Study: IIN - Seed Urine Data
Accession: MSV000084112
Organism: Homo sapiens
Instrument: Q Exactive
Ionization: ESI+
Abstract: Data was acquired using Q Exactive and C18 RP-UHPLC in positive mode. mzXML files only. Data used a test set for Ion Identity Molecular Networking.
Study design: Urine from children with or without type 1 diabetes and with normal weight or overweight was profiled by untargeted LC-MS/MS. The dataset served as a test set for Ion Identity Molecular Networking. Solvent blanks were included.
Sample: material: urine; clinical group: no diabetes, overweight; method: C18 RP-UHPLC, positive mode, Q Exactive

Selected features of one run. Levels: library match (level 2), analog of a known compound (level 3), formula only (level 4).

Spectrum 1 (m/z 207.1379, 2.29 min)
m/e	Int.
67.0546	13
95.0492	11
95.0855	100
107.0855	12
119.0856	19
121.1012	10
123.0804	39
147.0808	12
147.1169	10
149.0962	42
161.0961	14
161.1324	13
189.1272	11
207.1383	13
Composition C13H19O2+; not identified further.
Fragment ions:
  207.1383 precursor
  189.1272 C13H17O+ (H2O lost)
  161.1324 C12H17+ (CH2O2 lost)
  161.0961 C11H13O+ (C2H6O lost)
  149.0962 C10H13O+ (C3H6O lost)
  147.1169 C11H15+ (C2H4O2 lost)
  147.0808 C10H11O+ (C3H8O lost)
  123.0804 C8H11O+ (C5H8O lost)
  121.1012 C9H13+ (C4H6O2 lost)
  119.0856 C9H11+ (C4H8O2 lost)
  107.0855 C8H11+ (C5H8O2 lost)
  95.0855 C7H11+ (C6H8O2 lost)
  95.0492 C6H7O+ (C7H12O lost)
  67.0546 C5H7+ (C8H12O2 lost)

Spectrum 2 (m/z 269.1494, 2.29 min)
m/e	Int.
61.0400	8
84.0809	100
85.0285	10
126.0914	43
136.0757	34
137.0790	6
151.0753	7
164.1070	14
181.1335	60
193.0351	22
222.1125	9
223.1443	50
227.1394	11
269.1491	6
Ion C13H21N2O4+, likely [M+H]+ of C13H20N2O4; structure open. Class: Carboxylic acids and derivatives.
Structure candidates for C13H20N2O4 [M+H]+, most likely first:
  C#CCCC(=O)NCCCCC(NC(C)=O)C(=O)O (in silico) 0.15
  CC(=O)NC(CCCCNCc1ccco1)C(=O)O 0.04
  other 0.81
Fragment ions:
  269.1491 precursor
  227.1394 C11H19N2O3+ (C2H2O lost)
  223.1443 C12H19N2O2+ (CH2O2 lost)
  222.1125 C12H16NO3+ (CH5NO lost)
  181.1335 C10H17N2O+ (C3H4O3 lost)
  164.1070 C10H14NO+ (C3H7NO3 lost)
  151.0753 C9H11O2+ (C4H10N2O2 lost)
  136.0757 C8H10NO+ (C5H11NO3 lost)
  126.0914 C7H12NO+ (C6H9NO3 lost)
  85.0285 C4H5O2+ (C9H16N2O2 lost)
  84.0809 C5H10N+ (C8H11NO4 lost)

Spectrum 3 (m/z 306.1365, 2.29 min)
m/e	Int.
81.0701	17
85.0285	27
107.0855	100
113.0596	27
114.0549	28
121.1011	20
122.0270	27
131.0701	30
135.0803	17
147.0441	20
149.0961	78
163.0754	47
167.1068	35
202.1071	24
Ion C13H24NO5S+, likely [M+H]+ of C13H23NO5S; structure open. Class: Carboxylic acids and derivatives.
Fragment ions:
  202.1071 C9H16NO4+ (C4H8OS lost)
  167.1068 C10H15O2+ (C3H9NO3S lost)
  163.0754 C10H11O2+ (C3H13NO3S lost)
  149.0961 C10H13O+ (C3H11NO4S lost)
  147.0441 C9H7O2+ (C4H17NO3S lost)
  135.0803 C9H11O+ (C4H13NO4S lost)
  131.0701 C6H11O3+ (C7H13NO2S lost)
  122.0270 C3H8NO2S+ (C10H16O3 lost)
  121.1011 C9H13+ (C4H11NO5S lost)
  114.0549 C5H8NO2+ (C8H16O3S lost)
  113.0596 C6H9O2+ (C7H15NO3S lost)
  107.0855 C8H11+ (C5H13NO5S lost)
  85.0285 C4H5O2+
  81.0701 C6H9+

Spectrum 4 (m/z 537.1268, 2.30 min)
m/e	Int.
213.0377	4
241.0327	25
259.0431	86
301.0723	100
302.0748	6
No annotation.

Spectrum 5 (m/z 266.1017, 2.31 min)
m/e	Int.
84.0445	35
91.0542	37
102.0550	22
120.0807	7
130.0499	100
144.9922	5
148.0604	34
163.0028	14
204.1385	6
Level 2: N-Phenylacetylglutamic acid | C13H15NO5 | [M+H]+ | O=C(O)CCC(NC(=O)Cc1ccccc1)C(=O)O Regioisomers cannot be ruled out by MS2. Class: Organic acids and derivatives / Carboxylic acids and derivatives.
Fragment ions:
  148.0604 C5H10NO4+ (C8H6O lost)
  130.0499 C5H8NO3+ (C8H8O2 lost)
  102.0550 C4H8NO2+ (C9H8O3 lost)
  91.0542 C7H7+ benzyl/tropylium
  84.0445 C4H6NO+ (C9H10O4 lost)

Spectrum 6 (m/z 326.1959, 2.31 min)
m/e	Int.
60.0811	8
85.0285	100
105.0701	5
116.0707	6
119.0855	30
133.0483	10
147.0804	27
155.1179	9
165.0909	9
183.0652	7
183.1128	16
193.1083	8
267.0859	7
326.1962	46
[M+H]+ of CAR 10:3;O, C17H27NO5 (rule-based lipid annotation). The places of the oxygens and of any double bond are not determined.
Fragment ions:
  326.1962 precursor
  183.0652 C9H11O4+ (C8H17NO lost)
  165.0909 C10H13O2+ (C7H15NO3 lost)
  147.0804 C10H11O+ (C7H17NO4 lost)
  119.0855 C9H11+
  116.0707 C5H10NO2+
  105.0701 C8H9+
  85.0285 C4H5O2+
  60.0811 C3H10N+

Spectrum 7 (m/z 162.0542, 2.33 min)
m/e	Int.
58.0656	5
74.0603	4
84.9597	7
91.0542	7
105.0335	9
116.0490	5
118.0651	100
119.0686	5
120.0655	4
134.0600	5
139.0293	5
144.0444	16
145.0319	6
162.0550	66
Ion C9H8NO2+, likely [M+H]+ of C9H7NO2; structure open. Class: Indoles and derivatives.
Fragment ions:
  162.0550 precursor
  144.0444 C9H6NO+ (H2O lost)
  134.0600 C8H8NO+ (CO lost)
  118.0651 C8H8N+ (CO2 lost)
  116.0490 C8H6N+ (CH2O2 lost)
  105.0335 C7H5O+ (C2H3NO lost)
  91.0542 C7H7+ (C2HNO2 lost)

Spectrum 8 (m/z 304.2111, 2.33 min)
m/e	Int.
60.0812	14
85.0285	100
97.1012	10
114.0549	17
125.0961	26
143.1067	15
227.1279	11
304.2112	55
Lipid: CAR 8:0;O (C15H29NO5, [M+H]+).
Fragment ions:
  304.2112 precursor
  227.1279 C12H19O4+ (C3H11NO lost)
  143.1067 C8H15O2+ (C7H15NO3 lost)
  125.0961 C8H13O+ (C7H17NO4 lost)
  114.0549 C5H8NO2+ (C10H22O3 lost)
  97.1012 C7H13+
  85.0285 C4H5O2+
  60.0812 C3H10N+

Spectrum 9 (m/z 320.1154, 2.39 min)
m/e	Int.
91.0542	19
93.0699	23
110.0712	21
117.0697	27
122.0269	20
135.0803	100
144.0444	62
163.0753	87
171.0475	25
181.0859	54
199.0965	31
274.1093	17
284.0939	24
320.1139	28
Ion C13H22NO6S+, likely [M+H]+ of C13H21NO6S; structure open. Class: Carboxylic acids and derivatives.
Fragment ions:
  320.1139 precursor
  284.0939 C13H18NO4S+ (2 H2O lost)
  199.0965 C10H15O4+ (C3H7NO2S lost)
  181.0859 C10H13O3+ (C3H9NO3S lost)
  171.0475 C8H11O2S+ (C5H11NO4 lost)
  163.0753 C10H11O2+ (C3H11NO4S lost)
  144.0444 C9H6NO+ (C4H16O5S lost)
  135.0803 C9H11O+ (C4H11NO5S lost)
  122.0269 C3H8NO2S+ (C10H14O4 lost)
  117.0697 C9H9+
  93.0699 C7H9+
  91.0542 C7H7+

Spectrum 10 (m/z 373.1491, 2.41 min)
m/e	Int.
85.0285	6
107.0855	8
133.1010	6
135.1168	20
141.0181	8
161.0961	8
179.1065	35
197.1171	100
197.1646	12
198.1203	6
Ion C17H25O9+, likely [M+H]+ of C17H24O9; structure open.
Structure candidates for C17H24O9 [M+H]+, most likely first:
  CC1(C)CC(OC2OC(C(=O)O)C(O)C(O)C2O)CC2(C)OC(=O)C=C12 (in silico) 0.18
  other 0.82
Fragment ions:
  197.1171 C11H17O3+ (C6H8O6 lost)
  179.1065 C11H15O2+ (C6H10O7 lost)
  161.0961 C11H13O+
  141.0181 C6H5O4+
  135.1168 C10H15+
  133.1010 C10H13+
  107.0855 C8H11+
  85.0285 C4H5O2+

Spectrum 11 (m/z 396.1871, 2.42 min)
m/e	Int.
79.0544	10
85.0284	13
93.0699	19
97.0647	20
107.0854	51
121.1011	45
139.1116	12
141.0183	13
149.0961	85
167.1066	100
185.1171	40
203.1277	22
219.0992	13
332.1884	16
Ion C16H30NO10+, likely [M+NH4]+ of C16H26O10; structure open.
Fragment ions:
  203.1277 C10H19O4+ (C6H11NO6 lost)
  185.1171 C10H17O3+
  167.1066 C10H15O2+
  149.0961 C10H13O+
  141.0183 C6H5O4+
  139.1116 C9H15O+
  121.1011 C9H13+
  107.0854 C8H11+
  97.0647 C6H9O+
  93.0699 C7H9+
  85.0284 C4H5O2+
  79.0544 C6H7+

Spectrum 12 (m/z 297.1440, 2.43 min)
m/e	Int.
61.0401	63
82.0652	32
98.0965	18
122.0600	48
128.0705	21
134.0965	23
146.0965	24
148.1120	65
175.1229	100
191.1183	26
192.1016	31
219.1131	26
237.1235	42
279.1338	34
Ion C14H21N2O5+, likely [M+H]+ of C14H20N2O5; structure open.
Structure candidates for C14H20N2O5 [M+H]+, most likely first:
  CC(=O)NC(CCCCn1c(C=O)ccc1CO)C(=O)O (in silico) 0.07
  CC(=O)OCc1ccc(C=O)n1CCCCC(N)C(=O)O (in silico) 0.03
  other 0.90
Fragment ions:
  279.1338 C14H19N2O4+ (H2O lost)
  237.1235 C12H17N2O3+ (C2H4O2 lost)
  219.1131 C12H15N2O2+ (C2H6O3 lost)
  192.1016 C11H14NO2+ (C3H7NO3 lost)
  191.1183 C11H15N2O+ (C3H6O4 lost)
  175.1229 C11H15N2+ (C3H6O5 lost)
  148.1120 C10H14N+ (C4H7NO5 lost)
  146.0965 C10H12N+ (C4H9NO5 lost)
  134.0965 C9H12N+ (C5H9NO5 lost)
  128.0705 C6H10NO2+ (C8H11NO3 lost)
  122.0600 C7H8NO+ (C7H13NO4 lost)
  98.0965 C6H12N+ (C8H9NO5 lost)
  82.0652 C5H8N+

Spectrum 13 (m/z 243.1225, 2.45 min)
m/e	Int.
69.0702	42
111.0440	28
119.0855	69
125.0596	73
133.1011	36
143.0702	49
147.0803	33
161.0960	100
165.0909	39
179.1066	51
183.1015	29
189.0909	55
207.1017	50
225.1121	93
Level 4: C12H18O5 | [M+H]+.
Fragment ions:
  225.1121 C12H17O4+ (H2O lost)
  207.1017 C12H15O3+ (2 H2O lost)
  189.0909 C12H13O2+ (3 H2O lost)
  183.1015 C10H15O3+ (C2H4O2 lost)
  179.1066 C11H15O2+ (CH2O2 + H2O lost)
  165.0909 C10H13O2+ (C2H6O3 lost)
  161.0960 C11H13O+ (CH6O4 lost)
  147.0803 C10H11O+ (C2H8O4 lost)
  143.0702 C7H11O3+ (C5H8O2 lost)
  133.1011 C10H13+ (C2H6O5 lost)
  125.0596 C7H9O2+ (C5H10O3 lost)
  119.0855 C9H11+ (C3H8O5 lost)
  111.0440 C6H7O2+ (C6H12O3 lost)
  69.0702 C5H9+ (C7H10O5 lost)

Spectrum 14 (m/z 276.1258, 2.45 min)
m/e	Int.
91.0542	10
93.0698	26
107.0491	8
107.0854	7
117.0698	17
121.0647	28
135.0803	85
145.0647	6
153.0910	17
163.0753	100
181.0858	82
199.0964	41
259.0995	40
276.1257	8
Ion C12H22NO4S+, likely [M+NH4]+ of C12H18O4S; structure open.
Fragment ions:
  276.1257 precursor
  259.0995 C12H19O4S+ (NH3 lost)
  199.0964 C10H15O4+ (C2H7NS lost)
  181.0858 C10H13O3+ (C2H9NOS lost)
  163.0753 C10H11O2+ (C2H11NO2S lost)
  153.0910 C9H13O2+ (C3H9NO2S lost)
  145.0647 C10H9O+ (C2H13NO3S lost)
  135.0803 C9H11O+ (C3H11NO3S lost)
  121.0647 C8H9O+ (C4H13NO3S lost)
  117.0698 C9H9+ (C3H13NO4S lost)
  107.0854 C8H11+ (C4H11NO4S lost)
  107.0491 C7H7O+ (C5H15NO3S lost)
  93.0698 C7H9+ (C5H13NO4S lost)
  91.0542 C7H7+ (C5H15NO4S lost)

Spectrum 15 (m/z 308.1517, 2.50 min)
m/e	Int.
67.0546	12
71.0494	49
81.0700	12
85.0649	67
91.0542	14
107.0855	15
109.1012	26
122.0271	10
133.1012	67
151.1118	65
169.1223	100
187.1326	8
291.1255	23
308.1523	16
Composition C13H26NO5S+; not identified further. Class: Carboxylic acids and derivatives.
Fragment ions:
  308.1523 precursor
  291.1255 C13H23O5S+ (NH3 lost)
  187.1326 C10H19O3+ (C3H7NO2S lost)
  169.1223 C10H17O2+ (C3H9NO3S lost)
  151.1118 C10H15O+ (C3H11NO4S lost)
  133.1012 C10H13+ (C3H13NO5S lost)
  122.0271 C3H8NO2S+ (C10H18O3 lost)
  109.1012 C8H13+ (C5H13NO5S lost)
  107.0855 C8H11+
  91.0542 C7H7+
  85.0649 C5H9O+
  81.0700 C6H9+
  71.0494 C4H7O+
  67.0546 C5H7+

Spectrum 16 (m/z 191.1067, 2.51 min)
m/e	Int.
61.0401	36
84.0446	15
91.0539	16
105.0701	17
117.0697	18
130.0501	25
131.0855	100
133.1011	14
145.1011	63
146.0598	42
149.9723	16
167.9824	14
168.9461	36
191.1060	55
Composition C12H15O2+; not identified further.
Fragment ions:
  191.1060 precursor
  145.1011 C11H13+ (CH2O2 lost)
  133.1011 C10H13+ (C2H2O2 lost)
  131.0855 C10H11+ (C2H4O2 lost)
  117.0697 C9H9+ (C3H6O2 lost)
  105.0701 C8H9+ (C4H6O2 lost)
  91.0539 C7H7+ (C5H8O2 lost)

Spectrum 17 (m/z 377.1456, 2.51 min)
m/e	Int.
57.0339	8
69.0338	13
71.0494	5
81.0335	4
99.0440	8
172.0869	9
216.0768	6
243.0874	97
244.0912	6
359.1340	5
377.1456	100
[M+H]+, C17H20N4O6, Cc1cc2nc3c(O)nc(=O)nc-3n(CC(O)C(O)C(O)CO)c2cc1C, Riboflavin [level 2]. Belongs to Organoheterocyclic compounds / Pteridines and derivatives.
Fragment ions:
  377.1456 precursor
  359.1340 C17H19N4O5+ (H2O lost)
  243.0874 C12H11N4O2+ (C5H10O4 lost)
  216.0768 C11H10N3O2+ (C6H11NO4 lost)
  172.0869 C10H10N3+
  99.0440 C5H7O2+
  81.0335 C5H5O+
  71.0494 C4H7O+
  69.0338 C4H5O+
  57.0339 C3H5O+

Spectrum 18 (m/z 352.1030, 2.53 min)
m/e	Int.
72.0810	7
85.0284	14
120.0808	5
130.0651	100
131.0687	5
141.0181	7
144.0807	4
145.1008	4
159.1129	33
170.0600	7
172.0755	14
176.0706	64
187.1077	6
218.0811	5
Ion C16H18NO8+, likely [M+H]+ of C16H17NO8; structure open.
Structure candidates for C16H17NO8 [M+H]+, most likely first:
  O=C(O)Cc1cn(C2OC(C(=O)O)C(O)C(O)C2O)c2ccccc12 (in silico) 0.19
  Indolylacetylglucuronide, O=C(Cc1c[nH]c2ccccc12)OC1OC(C(=O)O)C(O)C(O)C1O 0.04
  other 0.77
Fragment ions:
  218.0811 C12H12NO3+ (C4H6O5 lost)
  176.0706 C10H10NO2+ (C6H8O6 lost)
  172.0755 C11H10NO+ (C5H8O7 lost)
  170.0600 C11H8NO+ (C5H10O7 lost)
  145.1008 C11H13+
  144.0807 C10H10N+
  141.0181 C6H5O4+
  130.0651 C9H8N+
  120.0808 C8H10N+
  85.0284 C4H5O2+
  72.0810 C4H10N+

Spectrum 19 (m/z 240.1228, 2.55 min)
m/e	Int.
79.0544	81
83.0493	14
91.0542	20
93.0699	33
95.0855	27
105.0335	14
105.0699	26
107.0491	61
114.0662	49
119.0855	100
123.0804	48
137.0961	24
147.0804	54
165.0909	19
Composition C12H18NO4+; not identified further. Class: Carboxylic acids and derivatives.
Fragment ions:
  165.0909 C10H13O2+ (C2H5NO2 lost)
  147.0804 C10H11O+ (C2H7NO3 lost)
  137.0961 C9H13O+ (C3H5NO3 lost)
  123.0804 C8H11O+ (C4H7NO3 lost)
  119.0855 C9H11+ (C3H7NO4 lost)
  107.0491 C7H7O+ (C5H11NO3 lost)
  105.0699 C8H9+ (C4H9NO4 lost)
  105.0335 C7H5O+ (C5H13NO3 lost)
  95.0855 C7H11+ (C5H7NO4 lost)
  93.0699 C7H9+ (C5H9NO4 lost)
  91.0542 C7H7+ (C5H11NO4 lost)
  83.0493 C5H7O+ (C7H11NO3 lost)
  79.0544 C6H7+ (C6H11NO4 lost)

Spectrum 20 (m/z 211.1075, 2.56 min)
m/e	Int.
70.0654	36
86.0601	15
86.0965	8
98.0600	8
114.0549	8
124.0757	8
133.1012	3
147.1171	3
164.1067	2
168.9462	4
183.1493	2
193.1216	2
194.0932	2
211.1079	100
Ion C10H15N2O3+, likely [M+H]+ of C10H14N2O3; structure open. Class: Carboxylic acids and derivatives.
Structure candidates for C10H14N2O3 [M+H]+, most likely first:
  Cyclic-Pro-hyp, O=C1C2CC(O)CN2C(=O)C2CCCN12 0.32
  other 0.68
Fragment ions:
  211.1079 precursor
  124.0757 C7H10NO+ (C3H5NO2 lost)
  114.0549 C5H8NO2+ (C5H7NO lost)
  98.0600 C5H8NO+ (C5H7NO2 lost)
  86.0965 C5H12N+ (C5H3NO3 lost)
  86.0601 C4H8NO+ (C6H7NO2 lost)
  70.0654 C4H8N+ (C6H7NO3 lost)
